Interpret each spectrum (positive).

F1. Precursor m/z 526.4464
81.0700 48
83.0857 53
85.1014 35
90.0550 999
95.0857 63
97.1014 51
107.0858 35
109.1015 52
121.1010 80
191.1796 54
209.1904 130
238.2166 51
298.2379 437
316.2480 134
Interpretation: Ion formula C31H60NO5+; adduct and structure open. Likely class: Carboxylic acids and derivatives. (p = 1.00). tR 11.7 min.
Peak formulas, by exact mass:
316.2480 = C17H34NO4+
298.2379 = C17H32NO3+
238.2166 = C15H28NO+
209.1904 = C14H25O+
191.1796 = C14H23+
121.1010 = C9H13+
109.1015 = C8H13+
97.1014 = C7H13+
95.0857 = C7H11+
90.0550 = C3H8NO2+
83.0857 = C6H11+
81.0700 = C6H9+

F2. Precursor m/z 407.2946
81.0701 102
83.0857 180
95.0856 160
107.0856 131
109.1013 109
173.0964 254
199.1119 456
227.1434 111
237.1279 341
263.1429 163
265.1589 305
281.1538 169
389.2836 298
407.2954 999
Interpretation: Ion formula C28H39O2+; adduct and structure open. (p = 0.97). tR 11.2 min.
Peak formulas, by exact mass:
407.2954 = precursor
389.2836 = C28H37O+ loss of H2O
281.1538 = C19H21O2+ loss of C9H18
265.1589 = C19H21O+ loss of C9H18O
263.1429 = C19H19O+ loss of C9H20O
237.1279 = C17H17O+ loss of C11H22O
227.1434 = C16H19O+ loss of C12H20O
199.1119 = C14H15O+
173.0964 = C12H13O+
109.1013 = C8H13+
107.0856 = C8H11+
95.0856 = C7H11+
83.0857 = C6H11+
81.0701 = C6H9+

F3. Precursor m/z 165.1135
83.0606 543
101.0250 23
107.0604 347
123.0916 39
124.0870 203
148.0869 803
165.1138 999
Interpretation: Ion formula C8H13N4+; adduct and structure open. (p = 1.00). tR 13.1 min.
Peak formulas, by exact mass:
165.1138 = precursor
148.0869 = C8H10N3+ loss of NH3
124.0870 = C6H10N3+ loss of C2H3N
123.0916 = C7H11N2+ loss of CH2N2
107.0604 = C6H7N2+ loss of C2H6N2
83.0606 = C4H7N2+ loss of C4H6N2

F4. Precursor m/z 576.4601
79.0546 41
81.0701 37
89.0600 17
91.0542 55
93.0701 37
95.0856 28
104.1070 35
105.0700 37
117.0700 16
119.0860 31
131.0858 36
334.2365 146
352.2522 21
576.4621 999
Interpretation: Likely formula C33H63NO5 ([M+Na]+, ion C33H63NNaO5+). Likely class: Carboxylic acids and derivatives. (p = 0.95). tR 12.9 min.
Candidates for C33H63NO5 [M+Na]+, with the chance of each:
NAGly 15:0/16:0, CCCCCCCCCCCCCCC(=O)OC(CCCCCCCC)CCCCCCC(=O)NCC(=O)O, p=10%
Topostin B-553, CCCCCCCCCCCCCC(CC(=O)NCC(=O)O)OC(=O)CCCCCCCCCCCC(C)C, p=6%
not listed, p=84%
Peak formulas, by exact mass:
576.4621 = precursor
334.2365 = C18H33NNaO3+
131.0858 = C10H11+
119.0860 = C9H11+
117.0700 = C9H9+
105.0700 = C8H9+
104.1070 = C5H14NO+
95.0856 = C7H11+
93.0701 = C7H9+
91.0542 = C7H7+
81.0701 = C6H9+
79.0546 = C6H7+

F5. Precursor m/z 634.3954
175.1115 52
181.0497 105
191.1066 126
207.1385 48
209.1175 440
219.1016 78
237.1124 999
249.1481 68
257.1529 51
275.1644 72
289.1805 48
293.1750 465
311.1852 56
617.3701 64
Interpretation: Likely formula C35H52O9 ([M+NH4]+, ion C35H56NO9+). (p = 0.84). tR 11.1 min.
Peak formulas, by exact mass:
617.3701 = C35H53O9+ loss of NH3
311.1852 = C17H27O5+
293.1750 = C17H25O4+
289.1805 = C18H25O3+
275.1644 = C17H23O3+
257.1529 = C17H21O2+
249.1481 = C15H21O3+
237.1124 = C13H17O4+
219.1016 = C13H15O3+
209.1175 = C12H17O3+
207.1385 = C13H19O2+
191.1066 = C12H15O2+
181.0497 = C9H9O4+
175.1115 = C12H15O+

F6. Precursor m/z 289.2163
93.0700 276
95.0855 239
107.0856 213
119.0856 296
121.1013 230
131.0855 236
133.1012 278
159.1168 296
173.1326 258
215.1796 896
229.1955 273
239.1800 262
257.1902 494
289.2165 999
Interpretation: Ion formula C19H29O2+; adduct and structure open. (p = 1.00). tR 11.1 min.
Peak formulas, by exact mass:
289.2165 = precursor
257.1902 = C18H25O+ loss of CH4O
239.1800 = C18H23+ loss of CH6O2
229.1955 = C17H25+ loss of C2H4O2
215.1796 = C16H23+ loss of C3H6O2
173.1326 = C13H17+ loss of C6H12O2
159.1168 = C12H15+ loss of C7H14O2
133.1012 = C10H13+ loss of C9H16O2
131.0855 = C10H11+ loss of C9H18O2
121.1013 = C9H13+ loss of C10H16O2
119.0856 = C9H11+ loss of C10H18O2
107.0856 = C8H11+ loss of C11H18O2
95.0855 = C7H11+ loss of C12H18O2
93.0700 = C7H9+ loss of C12H20O2

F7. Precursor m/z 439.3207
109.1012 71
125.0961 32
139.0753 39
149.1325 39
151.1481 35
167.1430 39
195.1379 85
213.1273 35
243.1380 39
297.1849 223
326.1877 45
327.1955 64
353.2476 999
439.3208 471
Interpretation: Ion formula C29H43O3+; adduct and structure open. (p = 0.97). tR 11.2 min.
Peak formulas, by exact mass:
439.3208 = precursor
353.2476 = C24H33O2+ loss of C5H10O
327.1955 = C21H27O3+ loss of C8H16
297.1849 = C20H25O2+ loss of C9H18O
195.1379 = C12H19O2+
109.1012 = C8H13+

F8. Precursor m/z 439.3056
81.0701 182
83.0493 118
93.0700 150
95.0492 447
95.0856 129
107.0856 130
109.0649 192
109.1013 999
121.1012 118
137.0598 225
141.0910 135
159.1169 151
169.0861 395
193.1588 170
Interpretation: Ion formula C25H43O6+; adduct and structure open. (p = 0.99). tR 10.9 min.
Peak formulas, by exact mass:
193.1588 = C13H21O+
169.0861 = C9H13O3+
159.1169 = C12H15+
141.0910 = C8H13O2+
137.0598 = C8H9O2+
121.1012 = C9H13+
109.1013 = C8H13+
109.0649 = C7H9O+
107.0856 = C8H11+
95.0856 = C7H11+
95.0492 = C6H7O+
93.0700 = C7H9+
83.0493 = C5H7O+
81.0701 = C6H9+

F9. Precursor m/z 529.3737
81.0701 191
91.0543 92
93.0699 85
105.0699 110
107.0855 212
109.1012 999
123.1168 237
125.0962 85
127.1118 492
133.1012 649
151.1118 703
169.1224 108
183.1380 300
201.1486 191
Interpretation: Ion formula C29H53O8+; adduct and structure open. (p = 0.98). tR 10.8 min.
Peak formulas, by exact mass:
201.1486 = C11H21O3+
183.1380 = C11H19O2+
169.1224 = C10H17O2+
151.1118 = C10H15O+
133.1012 = C10H13+
127.1118 = C8H15O+
125.0962 = C8H13O+
123.1168 = C9H15+
109.1012 = C8H13+
107.0855 = C8H11+
105.0699 = C8H9+
93.0699 = C7H9+
91.0543 = C7H7+
81.0701 = C6H9+

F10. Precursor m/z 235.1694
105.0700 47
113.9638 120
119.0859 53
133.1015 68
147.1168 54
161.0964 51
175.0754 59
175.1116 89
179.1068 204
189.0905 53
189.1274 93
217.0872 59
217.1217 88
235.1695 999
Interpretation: Ion formula C15H23O2+; adduct and structure open. (p = 1.00). tR 13.7 min.
Peak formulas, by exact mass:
235.1695 = precursor
189.1274 = C13H17O+ loss of C2H6O
179.1068 = C11H15O2+ loss of C4H8
175.1116 = C12H15O+ loss of C3H8O
161.0964 = C11H13O+ loss of C4H10O
147.1168 = C11H15+ loss of C4H8O2
133.1015 = C10H13+ loss of C5H10O2
119.0859 = C9H11+ loss of C6H12O2
105.0700 = C8H9+ loss of C7H14O2

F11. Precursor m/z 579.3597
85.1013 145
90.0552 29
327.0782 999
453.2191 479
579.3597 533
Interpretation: Likely formula C36H51O4P ([M+H]+, ion C36H52O4P+). Likely class: Organic phosphoric acids and derivatives. (p = 0.96). tR 12.0 min.
Candidates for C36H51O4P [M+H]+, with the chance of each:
bis(4-nonylphenyl) phenyl phosphate, CCCCCCCCCc1ccc(OP(=O)(Oc2ccccc2)Oc2ccc(CCCCCCCCC)cc2)cc1, p=5%
bis(2-nonylphenyl) phenyl phosphate, CCCCCCCCCc1ccccc1OP(=O)(Oc1ccccc1)Oc1ccccc1CCCCCCCCC, p=5%
not listed, p=90%
Peak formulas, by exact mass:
579.3597 = precursor
453.2191 = C27H34O4P+ loss of C9H18
327.0782 = C18H16O4P+
85.1013 = C6H13+

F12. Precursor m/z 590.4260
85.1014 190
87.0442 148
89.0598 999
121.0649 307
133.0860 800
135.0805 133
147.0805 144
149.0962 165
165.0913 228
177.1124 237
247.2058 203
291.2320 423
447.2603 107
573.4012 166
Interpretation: Ion formula C31H60NO9+; adduct and structure open. Likely class: Phenol ethers. (p = 1.00). tR 10.7 min.
Peak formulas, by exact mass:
573.4012 = C31H57O9+ loss of NH3
447.2603 = C22H39O9+ loss of C9H21N
291.2320 = C19H31O2+
247.2058 = C17H27O+
165.0913 = C10H13O2+
149.0962 = C10H13O+
147.0805 = C10H11O+
135.0805 = C9H11O+
121.0649 = C8H9O+
87.0442 = C4H7O2+
85.1014 = C6H13+

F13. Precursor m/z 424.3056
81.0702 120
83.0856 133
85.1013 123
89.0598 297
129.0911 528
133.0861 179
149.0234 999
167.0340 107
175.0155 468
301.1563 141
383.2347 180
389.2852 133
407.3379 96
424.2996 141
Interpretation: Ion formula C24H42NO5+; adduct and structure open. (p = 0.91). tR 11.0 min.
Peak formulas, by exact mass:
167.0340 = C8H7O4+
149.0234 = C8H5O3+
129.0911 = C7H13O2+
85.1013 = C6H13+
83.0856 = C6H11+
81.0702 = C6H9+

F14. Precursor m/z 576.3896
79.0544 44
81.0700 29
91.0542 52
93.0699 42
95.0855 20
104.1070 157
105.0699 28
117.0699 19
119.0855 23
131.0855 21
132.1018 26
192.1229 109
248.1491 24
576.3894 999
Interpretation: Ion formula C33H54NO7+; adduct and structure open. (p = 0.99). tR 10.7 min.
Peak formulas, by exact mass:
576.3894 = precursor
248.1491 = C11H22NO5+
192.1229 = C8H18NO4+
132.1018 = C6H14NO2+
131.0855 = C10H11+
119.0855 = C9H11+
117.0699 = C9H9+
105.0699 = C8H9+
104.1070 = C5H14NO+
95.0855 = C7H11+
93.0699 = C7H9+
91.0542 = C7H7+
81.0700 = C6H9+
79.0544 = C6H7+

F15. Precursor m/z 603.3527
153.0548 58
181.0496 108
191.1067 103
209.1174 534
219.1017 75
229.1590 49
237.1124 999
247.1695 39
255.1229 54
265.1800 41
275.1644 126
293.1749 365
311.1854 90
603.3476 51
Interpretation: Tentative composition C34H51O9+. (p = 0.64). tR 10.7 min.
Peak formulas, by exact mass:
603.3476 = precursor
311.1854 = C17H27O5+
293.1749 = C17H25O4+
275.1644 = C17H23O3+
265.1800 = C16H25O3+
255.1229 = C13H19O5+
237.1124 = C13H17O4+
229.1590 = C16H21O+
219.1017 = C13H15O3+
209.1174 = C12H17O3+
191.1067 = C12H15O2+
181.0496 = C9H9O4+
153.0548 = C8H9O3+

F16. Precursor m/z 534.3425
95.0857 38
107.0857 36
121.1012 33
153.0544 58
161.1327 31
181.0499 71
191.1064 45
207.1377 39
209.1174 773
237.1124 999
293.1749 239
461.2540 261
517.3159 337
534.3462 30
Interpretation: Likely formula C30H44O7 ([M+NH4]+, ion C30H48NO7+). (p = 0.92). tR 11.1 min.
Peak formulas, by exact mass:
534.3462 = precursor
517.3159 = C30H45O7+ loss of NH3
461.2540 = C26H37O7+ loss of C4H11N
293.1749 = C17H25O4+
237.1124 = C13H17O4+
209.1174 = C12H17O3+
191.1064 = C12H15O2+
181.0499 = C9H9O4+
153.0544 = C8H9O3+

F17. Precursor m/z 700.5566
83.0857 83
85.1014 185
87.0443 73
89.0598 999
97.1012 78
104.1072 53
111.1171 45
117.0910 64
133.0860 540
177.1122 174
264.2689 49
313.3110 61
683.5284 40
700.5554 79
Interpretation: Likely formula C36H74O11 ([M+NH4]+, ion C36H78NO11+). Likely class: Organooxygen compounds. (p = 0.95). tR 11.8 min.
Candidates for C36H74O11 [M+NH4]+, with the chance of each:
CCCCCCCCCCCCCCCCOCCOCCOCCOCCOCCOCCOCCOCCOCCOCCO, p=50%
not listed, p=50%
Peak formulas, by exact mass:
700.5554 = precursor
313.3110 = C20H41O2+
264.2689 = C18H34N+
177.1122 = C8H17O4+
133.0860 = C6H13O3+
117.0910 = C6H13O2+
111.1171 = C8H15+
97.1012 = C7H13+
89.0598 = C4H9O2+
87.0443 = C4H7O2+
85.1014 = C6H13+
83.0857 = C6H11+

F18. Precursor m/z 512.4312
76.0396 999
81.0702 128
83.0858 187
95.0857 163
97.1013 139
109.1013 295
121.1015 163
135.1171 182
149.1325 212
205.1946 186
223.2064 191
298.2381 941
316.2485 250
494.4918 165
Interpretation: Ion formula C30H58NO5+; adduct and structure open. Likely class: Carboxylic acids and derivatives. (p = 1.00). tR 12.8 min.
Peak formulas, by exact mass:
316.2485 = C17H34NO4+ loss of C13H24O
298.2381 = C17H32NO3+
223.2064 = C15H27O+
205.1946 = C15H25+
149.1325 = C11H17+
135.1171 = C10H15+
121.1015 = C9H13+
109.1013 = C8H13+
97.1013 = C7H13+
95.0857 = C7H11+
83.0858 = C6H11+
81.0702 = C6H9+
76.0396 = C2H6NO2+

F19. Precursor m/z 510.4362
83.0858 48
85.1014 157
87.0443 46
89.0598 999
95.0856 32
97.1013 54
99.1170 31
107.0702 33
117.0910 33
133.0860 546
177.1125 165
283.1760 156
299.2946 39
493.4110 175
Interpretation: Likely formula C27H56O7 ([M+NH4]+, ion C27H60NO7+). Likely class: Organooxygen compounds. (p = 0.98). tR 11.6 min.
Candidates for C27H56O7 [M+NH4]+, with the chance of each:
CCCCCCCCCCCCCCCOCCOCCOCCOCCOCCOCCO, p=50%
not listed, p=50%
Peak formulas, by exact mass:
493.4110 = C27H57O7+ loss of NH3
283.1760 = C12H27O7+
97.1013 = C7H13+
87.0443 = C4H7O2+
85.1014 = C6H13+
83.0858 = C6H11+

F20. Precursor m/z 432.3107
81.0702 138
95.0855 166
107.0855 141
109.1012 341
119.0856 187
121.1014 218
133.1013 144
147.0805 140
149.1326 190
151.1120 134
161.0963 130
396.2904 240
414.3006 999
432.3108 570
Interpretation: Ion formula C26H42NO4+; adduct and structure open. (p = 1.00). tR 11.5 min.
Peak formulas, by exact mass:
432.3108 = precursor
414.3006 = C26H40NO3+ loss of H2O
396.2904 = C26H38NO2+ loss of 2 H2O
161.0963 = C11H13O+
151.1120 = C10H15O+
149.1326 = C11H17+
147.0805 = C10H11O+
133.1013 = C10H13+
121.1014 = C9H13+
119.0856 = C9H11+
109.1012 = C8H13+
107.0855 = C8H11+
95.0855 = C7H11+
81.0702 = C6H9+

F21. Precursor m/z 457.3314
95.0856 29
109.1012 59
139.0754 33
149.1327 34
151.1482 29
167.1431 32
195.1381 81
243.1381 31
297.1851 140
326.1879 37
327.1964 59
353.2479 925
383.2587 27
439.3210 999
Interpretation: Ion formula C29H45O4+; adduct and structure open. (p = 0.99). tR 11.2 min.
Peak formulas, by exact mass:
439.3210 = C29H43O3+ loss of H2O
353.2479 = C24H33O2+ loss of C5H12O2
327.1964 = C21H27O3+ loss of C8H18O
297.1851 = C20H25O2+ loss of C9H20O2
195.1381 = C12H19O2+
109.1012 = C8H13+

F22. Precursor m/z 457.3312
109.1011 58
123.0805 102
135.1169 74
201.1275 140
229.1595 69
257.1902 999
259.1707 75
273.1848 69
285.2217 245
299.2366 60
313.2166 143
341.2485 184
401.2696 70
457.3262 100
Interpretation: Ion formula C29H45O4+; adduct and structure open. (p = 0.93). tR 11.7 min.
Peak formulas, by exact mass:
457.3262 = precursor
401.2696 = C25H37O4+ loss of C4H8
341.2485 = C23H33O2+ loss of C6H12O2
313.2166 = C21H29O2+ loss of C8H16O2
299.2366 = C21H31O+ loss of C8H14O3
285.2217 = C20H29O+ loss of C9H16O3
273.1848 = C18H25O2+ loss of C11H20O2
257.1902 = C18H25O+
229.1595 = C16H21O+
201.1275 = C14H17O+
135.1169 = C10H15+
123.0805 = C8H11O+
109.1011 = C8H13+

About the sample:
Source given for the study: environmental samples
MS platform: Q Exactive
Material: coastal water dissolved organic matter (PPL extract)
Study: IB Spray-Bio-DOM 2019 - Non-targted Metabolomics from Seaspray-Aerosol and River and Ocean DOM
